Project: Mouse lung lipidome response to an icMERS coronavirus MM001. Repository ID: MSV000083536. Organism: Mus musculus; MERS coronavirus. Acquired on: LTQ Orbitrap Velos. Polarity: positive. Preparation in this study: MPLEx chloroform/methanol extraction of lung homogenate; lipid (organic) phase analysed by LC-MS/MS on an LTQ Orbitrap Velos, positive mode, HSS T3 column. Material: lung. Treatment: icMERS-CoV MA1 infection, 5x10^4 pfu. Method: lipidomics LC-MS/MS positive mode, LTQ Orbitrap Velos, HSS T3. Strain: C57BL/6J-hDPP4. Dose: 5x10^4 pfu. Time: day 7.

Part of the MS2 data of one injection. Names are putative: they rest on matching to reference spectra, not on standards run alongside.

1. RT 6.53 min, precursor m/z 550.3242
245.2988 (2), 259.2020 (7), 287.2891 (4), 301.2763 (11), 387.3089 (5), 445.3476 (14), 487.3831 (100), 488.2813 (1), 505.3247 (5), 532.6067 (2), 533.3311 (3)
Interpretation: No annotation.

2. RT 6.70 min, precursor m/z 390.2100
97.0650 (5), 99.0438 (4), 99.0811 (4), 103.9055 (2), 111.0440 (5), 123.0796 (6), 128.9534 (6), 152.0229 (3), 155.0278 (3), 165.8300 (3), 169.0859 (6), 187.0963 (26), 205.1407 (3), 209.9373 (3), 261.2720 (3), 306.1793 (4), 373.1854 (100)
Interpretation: C18H32NO8+; most likely C18H28O8 as [M+NH4]+. No structure assigned.
Annotated peaks: 97.0650 = C6H9O+ | 99.0811 = C6H11O+ | 111.0440 = C6H7O2+ | 123.0796 = C8H11O+ | 169.0859 = C9H13O3+ | 187.0963 = C9H15O4+ | 373.1854 = C18H29O8+ loss of NH3
Candidates for C18H28O8 [M+NH4]+, with the chance of each: O=C1CCCCC(=O)OCCCOC(=O)CCCCC(=O)OCCCO1 (in silico), p=0.09 | CC1COC(=O)CCCCC(=O)OC(C)COC(=O)CCCCC(=O)O1 (in silico), p=0.05 | CC1COC(=O)CCCCC(=O)OCC(C)OC(=O)CCCCC(=O)O1 (in silico), p=0.03 | none of these, p=0.83

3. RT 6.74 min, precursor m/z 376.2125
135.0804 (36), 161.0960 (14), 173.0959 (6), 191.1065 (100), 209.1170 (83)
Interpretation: Neutral formula C21H26O5 ([M+NH4]+); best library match Bisphenol A (2,3-dihydroxypropyl) glycidyl ether, SMILES C(O)(CO)COc1ccc(C(C)(C)c2ccc(OCC3CO3)cc2)cc1.
Annotated peaks: 135.0804 = C9H11O+ | 161.0960 = C11H13O+ | 173.0959 = C12H13O+ | 191.1065 = C12H15O2+ (*C(C)(C)c1ccc(OCC2CO2)cc1) | 209.1170 = C12H17O3+ (*C(C)(C)c1ccc(OCC(O)CO)cc1)

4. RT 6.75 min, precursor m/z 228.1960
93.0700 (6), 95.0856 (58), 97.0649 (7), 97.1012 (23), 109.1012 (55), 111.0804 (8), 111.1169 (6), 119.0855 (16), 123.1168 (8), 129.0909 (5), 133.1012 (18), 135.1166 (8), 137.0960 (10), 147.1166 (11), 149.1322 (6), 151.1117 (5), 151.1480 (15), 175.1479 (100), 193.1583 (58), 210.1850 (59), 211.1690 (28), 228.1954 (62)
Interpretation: The ion is C13H26NO2+.
Annotated peaks: 93.0700 = C7H9+ loss of C6H17NO2 | 95.0856 = C7H11+ loss of C6H15NO2 | 97.0649 = C6H9O+ loss of C7H17NO | 97.1012 = C7H13+ loss of C6H13NO2 | 109.1012 = C8H13+ loss of C5H13NO2 | 111.0804 = C7H11O+ loss of C6H15NO | 111.1169 = C8H15+ loss of C5H11NO2 | 119.0855 = C9H11+ loss of C4H15NO2 | 123.1168 = C9H15+ loss of C4H11NO2 | 129.0909 = C7H13O2+ loss of C6H13N | 133.1012 = C10H13+ loss of C3H13NO2 | 135.1166 = C10H15+ loss of C3H11NO2 | 147.1166 = C11H15+ loss of C2H11NO2 | 149.1322 = C11H17+ loss of C2H9NO2 | 151.1117 = C10H15O+ loss of C3H11NO | 151.1480 = C11H19+ loss of C2H7NO2 | 175.1479 = C13H19+ loss of 2 H2O + NH3 | 193.1583 = C13H21O+ loss of H2O + NH3 | 210.1850 = C13H24NO+ loss of H2O | 211.1690 = C13H23O2+ loss of NH3 | 228.1954 = C13H26NO2+ precursor

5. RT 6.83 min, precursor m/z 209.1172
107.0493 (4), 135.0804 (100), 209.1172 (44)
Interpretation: The ion is C12H17O3+.
Annotated peaks: 135.0804 = C9H11O+ loss of C3H6O2 | 209.1172 = C12H17O3+ precursor

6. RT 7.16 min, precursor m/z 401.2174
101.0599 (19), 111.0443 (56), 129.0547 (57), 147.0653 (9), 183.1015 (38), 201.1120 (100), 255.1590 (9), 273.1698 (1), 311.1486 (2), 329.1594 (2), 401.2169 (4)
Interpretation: The ion is C20H33O8+.
Annotated peaks: 101.0599 = C5H9O2+ | 111.0443 = C6H7O2+ | 129.0547 = C6H9O3+ | 147.0653 = C6H11O4+ | 183.1015 = C10H15O3+ | 201.1120 = C10H17O4+ | 255.1590 = C14H23O4+ loss of C6H10O4 | 401.2169 = C20H33O8+ precursor

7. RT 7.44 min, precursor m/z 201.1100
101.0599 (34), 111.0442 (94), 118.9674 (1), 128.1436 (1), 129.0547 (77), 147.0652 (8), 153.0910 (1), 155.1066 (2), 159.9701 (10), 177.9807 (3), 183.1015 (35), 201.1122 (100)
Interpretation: The ion is C10H17O4+.
Annotated peaks: 101.0599 = C5H9O2+ loss of C5H8O2 | 111.0442 = C6H7O2+ loss of C4H10O2 | 129.0547 = C6H9O3+ loss of C4H8O | 147.0652 = C6H11O4+ loss of C4H6 | 183.1015 = C10H15O3+ loss of H2O | 201.1122 = C10H17O4+ precursor
Candidates, with the chance of each: 1,6-dioxacyclododecane-7,12-dione, O=C1CCCCC(=O)OCCCCO1 as [M+H]+, p=0.43 | 2-methyl-1,5-dioxacycloundecane-6,11-dione, CC1CCOC(=O)CCCCC(=O)O1 as [M+H]+, p=0.07 | 6-(2-hydroxybutoxy)-6-oxohexanoic acid, CCC(O)COC(=O)CCCCC(=O)O as [M+H-H2O]+, p=0.06 | 3-methyl-1,5-dioxacycloundecane-6,11-dione, CC1COC(=O)CCCCC(=O)OC1 as [M+H]+, p=0.05 | 2,3-dimethyl-1,4-dioxecane-5,10-dione, CC1OC(=O)CCCCC(=O)OC1C as [M+H]+, p=0.04 | none of these, p=0.35

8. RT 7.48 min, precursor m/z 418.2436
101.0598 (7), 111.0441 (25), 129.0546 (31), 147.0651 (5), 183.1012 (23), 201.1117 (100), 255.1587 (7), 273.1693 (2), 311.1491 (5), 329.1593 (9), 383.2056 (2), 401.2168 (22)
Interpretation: The ion is C20H36NO8+.
Annotated peaks: 101.0598 = C5H9O2+ | 111.0441 = C6H7O2+ | 129.0546 = C6H9O3+ | 147.0651 = C6H11O4+ | 183.1012 = C10H15O3+ | 201.1117 = C10H17O4+ | 255.1587 = C14H23O4+ loss of C6H13NO4 | 329.1593 = C16H25O7+ loss of C4H11NO | 401.2168 = C20H33O8+ loss of NH3

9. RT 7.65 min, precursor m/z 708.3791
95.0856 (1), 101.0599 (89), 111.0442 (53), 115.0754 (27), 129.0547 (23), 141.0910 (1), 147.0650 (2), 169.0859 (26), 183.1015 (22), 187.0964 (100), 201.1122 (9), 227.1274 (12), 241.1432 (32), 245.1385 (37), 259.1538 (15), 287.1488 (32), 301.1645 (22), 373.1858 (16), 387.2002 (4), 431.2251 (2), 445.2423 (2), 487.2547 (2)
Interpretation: C33H58NO15+; most likely C33H54O15 as [M+NH4]+. No structure assigned.
Annotated peaks: 101.0599 = C5H9O2+ | 111.0442 = C6H7O2+ | 115.0754 = C6H11O2+ | 129.0547 = C6H9O3+ | 169.0859 = C9H13O3+ | 183.1015 = C10H15O3+ | 187.0964 = C9H15O4+ | 201.1122 = C10H17O4+ | 227.1274 = C12H19O4+ | 241.1432 = C13H21O4+ | 245.1385 = C12H21O5+ | 259.1538 = C13H23O5+ | 287.1488 = C14H23O6+ | 301.1645 = C15H25O6+ | 373.1858 = C18H29O8+

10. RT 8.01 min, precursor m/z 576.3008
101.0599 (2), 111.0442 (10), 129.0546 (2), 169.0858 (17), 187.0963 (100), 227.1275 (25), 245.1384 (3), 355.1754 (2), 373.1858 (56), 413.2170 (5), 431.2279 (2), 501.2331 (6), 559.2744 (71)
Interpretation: C27H46NO12+; most likely C27H42O12 as [M+NH4]+. No structure assigned.
Annotated peaks: 111.0442 = C6H7O2+ | 169.0858 = C9H13O3+ | 187.0963 = C9H15O4+ | 227.1275 = C12H19O4+ | 373.1858 = C18H29O8+ | 413.2170 = C21H33O8+ loss of C6H13NO4 | 501.2331 = C24H37O11+ loss of C3H9NO | 559.2744 = C27H43O12+ loss of NH3

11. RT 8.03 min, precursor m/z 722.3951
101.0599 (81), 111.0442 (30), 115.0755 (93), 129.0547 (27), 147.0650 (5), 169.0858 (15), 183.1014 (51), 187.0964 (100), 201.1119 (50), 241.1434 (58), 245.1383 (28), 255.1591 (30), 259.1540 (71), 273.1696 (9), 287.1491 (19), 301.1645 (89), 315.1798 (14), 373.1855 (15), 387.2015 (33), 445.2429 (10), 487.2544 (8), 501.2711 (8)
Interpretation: C34H60NO15+; most likely C34H56O15 as [M+NH4]+. No structure assigned.
Annotated peaks: 101.0599 = C5H9O2+ | 111.0442 = C6H7O2+ | 115.0755 = C6H11O2+ | 129.0547 = C6H9O3+ | 147.0650 = C6H11O4+ | 169.0858 = C9H13O3+ | 183.1014 = C10H15O3+ | 187.0964 = C9H15O4+ | 201.1119 = C10H17O4+ | 241.1434 = C13H21O4+ | 245.1383 = C12H21O5+ | 255.1591 = C14H23O4+ | 259.1540 = C13H23O5+ | 273.1696 = C14H25O5+ | 287.1491 = C14H23O6+ | 301.1645 = C15H25O6+ | 315.1798 = C16H27O6+ | 373.1855 = C18H29O8+ | 387.2015 = C19H31O8+ | 445.2429 = C22H37O9+ | 487.2544 = C24H39O10+ | 501.2711 = C25H41O10+

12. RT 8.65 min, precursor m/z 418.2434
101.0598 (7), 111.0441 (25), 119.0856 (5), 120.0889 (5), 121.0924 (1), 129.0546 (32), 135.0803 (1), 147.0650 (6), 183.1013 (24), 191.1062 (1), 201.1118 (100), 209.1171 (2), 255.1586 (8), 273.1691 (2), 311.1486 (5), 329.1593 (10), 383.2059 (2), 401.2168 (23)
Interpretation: The ion is C20H36NO8+.
Annotated peaks: 101.0598 = C5H9O2+ | 111.0441 = C6H7O2+ | 119.0856 = C9H11+ | 129.0546 = C6H9O3+ | 147.0650 = C6H11O4+ | 183.1013 = C10H15O3+ | 201.1118 = C10H17O4+ | 255.1586 = C14H23O4+ loss of C6H13NO4 | 329.1593 = C16H25O7+ loss of C4H11NO | 401.2168 = C20H33O8+ loss of NH3
